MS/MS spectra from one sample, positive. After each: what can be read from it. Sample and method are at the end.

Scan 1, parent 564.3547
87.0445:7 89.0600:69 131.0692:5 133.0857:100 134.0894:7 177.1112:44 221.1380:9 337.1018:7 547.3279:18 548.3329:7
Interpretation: Level 2: dodecaethylene glycol | C24H50O13 | [M+NH4]+ | C(COCCOCCOCCO)OCCOCCOCCOCCOCCOCCOCCOCCO A positional isomer or stereoisomer could give the same spectrum. (Organooxygen compounds). Elutes at 198 s.
Annotated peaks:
m/z 547.3279 C24H51O13+ (NH3 lost)
m/z 221.1380 C10H21O5+
m/z 177.1112 C8H17O4+
m/z 133.0857 C6H13O3+
m/z 131.0692 C6H11O3+
m/z 89.0600 C4H9O2+
m/z 87.0445 C4H7O2+

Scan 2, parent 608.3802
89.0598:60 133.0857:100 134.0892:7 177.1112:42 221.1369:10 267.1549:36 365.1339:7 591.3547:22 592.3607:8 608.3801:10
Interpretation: Tentative: HO-PEG13-OH (C26H54O14, [M+NH4]+), C(COCCOCCOCCO)OCCOCCOCCOCCOCCOCCOCCOCCOCCO, or a close isomer. Elutes at 203 s.
Annotated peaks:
m/z 608.3801 C26H58NO14+ precursor
m/z 591.3547 C26H55O14+ (NH3 lost)
m/z 221.1369 C10H21O5+
m/z 177.1112 C8H17O4+
m/z 133.0857 C6H13O3+
m/z 89.0598 C4H9O2+

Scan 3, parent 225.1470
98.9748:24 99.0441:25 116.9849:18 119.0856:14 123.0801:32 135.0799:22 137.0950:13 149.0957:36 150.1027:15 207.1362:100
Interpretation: C13H21O3+; most likely C13H20O3 as [M+H]+. No structure assigned. Elutes at 214 s.
Annotated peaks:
m/z 207.1362 C13H19O2+ (H2O lost)
m/z 149.0957 C10H13O+ (C3H8O2 lost)
m/z 137.0950 C9H13O+ (C4H8O2 lost)
m/z 135.0799 C9H11O+ (C4H10O2 lost)
m/z 123.0801 C8H11O+ (C5H10O2 lost)
m/z 119.0856 C9H11+ (C4H10O3 lost)
m/z 99.0441 C5H7O2+ (C8H14O lost)

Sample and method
Source: Homo sapiens
Mass spectrometer: maXis
Preparation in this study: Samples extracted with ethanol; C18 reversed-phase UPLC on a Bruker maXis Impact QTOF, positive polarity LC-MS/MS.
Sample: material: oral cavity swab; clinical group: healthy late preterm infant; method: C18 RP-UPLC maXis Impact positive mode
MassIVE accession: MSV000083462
